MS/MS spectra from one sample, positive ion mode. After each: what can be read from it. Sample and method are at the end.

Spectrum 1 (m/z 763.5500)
70.0655  55
84.0809  39
86.0968  57
105.0700  46
119.0858  49
133.1014  44
145.1009  49 C11H13+
147.1168  50 C11H15+
159.1171  68 C12H15+
199.1484  57 C15H19+
213.1641  97 C16H21+
227.1433  39 C16H19O+
227.1798  39 C17H23+
245.1540  44 C16H21O2+
337.2541  58 C24H33O+
355.2638  999 C24H35O2+
356.2671  118
373.2741  129 C24H37O3+
Identity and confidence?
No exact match. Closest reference: *OC1CCC2(C)C(C1)CC(O)C1C2CC(O)C2(C)C(C(C)CCC(=O)O)CCC12 with * = one 22:6 acyl chain ([M+H]+ 719.5245), shifted by +44.0262 (+C2H4O). Likely C48H74O7, observed as [M+H]+. The formula is firmer than the structure. RT 4.9 min.

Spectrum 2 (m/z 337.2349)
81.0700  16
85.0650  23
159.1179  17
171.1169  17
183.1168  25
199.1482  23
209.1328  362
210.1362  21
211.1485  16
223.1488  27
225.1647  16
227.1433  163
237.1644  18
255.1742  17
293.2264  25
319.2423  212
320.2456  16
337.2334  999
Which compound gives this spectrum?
Unknown. RT 5.2 min.

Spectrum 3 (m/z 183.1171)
105.0336  29
113.9639  8
122.1042  8
141.0700  43 C11H9+
142.0779  22 C11H10+•
153.0701  32 C12H9+
154.0780  6
155.0858  109 C12H11+
155.9749  17
166.0778  8
167.0855  34 C13H11+
168.0936  151 C13H12+•
169.1009  19 C13H13+
181.1016  63
183.1172  999 C14H15+ (precursor)
Best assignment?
Ion formula C14H15+; adduct and structure open. RT 5.0 min.

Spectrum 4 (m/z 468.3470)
81.0702  130 C6H9+
86.0968  930 C5H12N+
95.0855  79 C7H11+
105.0702  75 C8H9+
107.0858  80 C8H11+
121.1015  82 C9H13+
132.1021  999 C6H14NO2+
145.1016  76 C11H13+
157.1022  136 C12H13+
159.1176  147 C12H15+
209.1333  348 C16H17+
211.1488  152 C16H19+
213.1645  196 C16H21+
214.1445  206 C11H20NO3+
227.1436  170 C16H19O+
319.2430  428 C24H31+
337.2517  671 C24H33O+
468.3480  430 C30H46NO3+ (precursor)
What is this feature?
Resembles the [M+H-2H2O]+ spectrum of Ile-CDCA (CCC(C)C(NC(=O)CCC(C)C1CCC2C3C(O)CC4CC(O)CCC4(C)C3CCC12C)C(=O)O, m/z 470.3629); the precursor differs by -H2. Ion formula C30H46NO3+. The link is tentative. RT 5.2 min.

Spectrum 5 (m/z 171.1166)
55.0547  11
72.0448  81
83.0857  21 C6H11+
89.0711  115
105.0702  13 C8H9+
128.0622  42 C10H8+•
129.0701  92 C10H9+
130.0777  11
141.0700  25 C11H9+
142.0783  35 C11H10+•
143.0858  229 C11H11+
144.0896  16
148.9774  18
155.0858  73 C12H11+
156.0937  311 C12H12+•
157.0985  31
169.1012  11
171.1171  999 C13H15+ (precursor)
What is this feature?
Ion formula C13H15+; adduct and structure open. RT 4.9 min.

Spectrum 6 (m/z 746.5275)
56.0498  26
59.0497  838 C3H7O+
70.0655  57
72.0810  36
79.1054  25
86.0970  56
103.0756  137 C5H11O2+
107.9345  27
117.0911  154 C6H13O2+
131.0706  999 C6H11O3+
132.0740  39
139.8605  35
631.3568  38
Best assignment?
Ion C36H76NO14+, likely [M+NH4]+ of C36H72O14; structure open. Class: Organooxygen compounds. RT 5.8 min.
Candidates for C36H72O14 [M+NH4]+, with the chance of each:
  CC(O)COC(C)COC(C)COC(C)COC(C)COC(C)COC(C)COC(C)COC(C)COC(C)COC(C)COCCC(=O)O, p=0.16
  other, p=0.84

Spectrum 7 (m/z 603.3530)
68.0164  56
95.0859  61 C7H11+
109.1014  74 C8H13+
151.0758  999 C9H11O2+
175.0764  141 C11H11O2+
191.1068  420 C12H15O2+
205.1222  360 C13H17O2+
271.0065  67
Best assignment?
Ion formula C34H51O9+; adduct and structure open. RT 5.6 min.

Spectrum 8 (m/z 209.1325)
60.0449  19
81.0702  32 C6H9+
93.0703  14 C7H9+
95.0858  50 C7H11+
107.0859  19 C8H11+
121.1011  12 C9H13+
135.0807  13
135.1172  15
148.1203  14
149.0607  33
149.1331  71
167.0858  20 C13H11+
179.0858  77 C14H11+
180.0932  15 C14H12+•
181.1020  40 C14H13+
191.1441  12
194.1099  126 C15H14+•
209.1332  999 C16H17+ (precursor)
What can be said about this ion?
Tentative composition C16H17+. RT 5.1 min.

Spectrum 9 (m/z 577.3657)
159.0923  305 C10H11N2+
188.0710  999 C11H10NO2+
205.0974  597 C11H13N2O2+
209.1333  111 C16H17+
213.1644  73 C16H21+
319.2423  259 C24H31+
337.2547  455 C24H33O+
351.0419  78
361.3059  76 C19H41N2O4+
379.9388  78
541.3415  242 C35H45N2O3+
Annotation?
Ion formula C35H49N2O5+; adduct and structure open. Class: Steroids and steroid derivatives. RT 5.2 min.

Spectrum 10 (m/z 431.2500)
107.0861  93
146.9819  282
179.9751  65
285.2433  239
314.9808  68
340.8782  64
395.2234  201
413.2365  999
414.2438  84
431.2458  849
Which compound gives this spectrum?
No annotation. RT 5.6 min.

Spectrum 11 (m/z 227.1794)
95.0856  70 C7H11+
105.0701  73 C8H9+
107.0857  81 C8H11+
119.0857  147 C9H11+
131.0857  98 C10H11+
133.1014  102 C10H13+
143.0857  106 C11H11+
145.1013  158 C11H13+
157.1015  305 C12H13+
159.1172  93 C12H15+
171.1170  231 C13H15+
183.1170  200 C14H15+
185.0967  88
185.1328  229 C14H17+
199.1483  150 C15H19+
209.1329  239
224.1249  134
227.1796  999 C17H23+ (precursor)
What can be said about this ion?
Ion formula C17H23+; adduct and structure open. RT 4.9 min.

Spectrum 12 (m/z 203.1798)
79.0548  31 C6H7+
81.0703  194 C6H9+
93.0702  135 C7H9+
95.0857  304 C7H11+
105.0701  116 C8H9+
107.0859  257 C8H11+
109.1015  186 C8H13+
119.0861  82 C9H11+
121.1015  259 C9H13+
123.1170  41 C9H15+
133.1019  102 C10H13+
143.0867  34
147.1170  359 C11H15+
159.1175  83 C12H15+
161.1330  101 C12H17+
175.1483  90 C13H19+
185.1335  46
203.1801  999 C15H23+ (precursor)
Annotation?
Ion formula C15H23+; adduct and structure open. RT 5.7 min.

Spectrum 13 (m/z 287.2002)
81.0701  67 C6H9+
93.0701  66 C7H9+
95.0856  65 C7H11+
105.0699  74 C8H9+
107.0857  68 C8H11+
131.0858  83 C10H11+
145.1013  188 C11H13+
157.1018  95 C12H13+
159.1172  380 C12H15+
171.1174  82 C13H15+
173.1330  128 C13H17+
185.1328  86 C14H17+
186.1410  264 C14H18+•
187.1481  123 C14H19+
209.1329  127 C16H17+
251.1804  193 C19H23+
269.1899  125 C19H25O+
287.2007  999 C19H27O2+ (precursor)
Identity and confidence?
Ion formula C19H27O2+; adduct and structure open. RT 4.9 min.

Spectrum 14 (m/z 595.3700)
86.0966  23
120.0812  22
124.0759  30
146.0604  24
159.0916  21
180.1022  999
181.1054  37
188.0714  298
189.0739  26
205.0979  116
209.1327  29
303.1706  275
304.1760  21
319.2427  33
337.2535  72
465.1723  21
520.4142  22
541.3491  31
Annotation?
No confident match or formula. RT 5.2 min.

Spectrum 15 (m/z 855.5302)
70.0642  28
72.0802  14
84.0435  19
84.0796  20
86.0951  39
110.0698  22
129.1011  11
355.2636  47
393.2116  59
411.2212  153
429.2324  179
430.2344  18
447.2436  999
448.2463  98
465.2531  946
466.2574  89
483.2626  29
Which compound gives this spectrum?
No confident match or formula. RT 4.9 min.

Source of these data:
Source: Mus musculus
Instrument: Q Exactive
Study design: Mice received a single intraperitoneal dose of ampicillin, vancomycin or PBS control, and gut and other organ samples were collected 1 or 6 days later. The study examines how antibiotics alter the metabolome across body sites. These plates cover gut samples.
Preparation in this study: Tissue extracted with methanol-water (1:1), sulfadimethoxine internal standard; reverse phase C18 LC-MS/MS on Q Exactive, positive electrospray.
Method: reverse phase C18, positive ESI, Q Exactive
Material: ileum
Extract: methanol-water (1:1)
Data set: ABX 3D Mouse Plates 1-16
MassIVE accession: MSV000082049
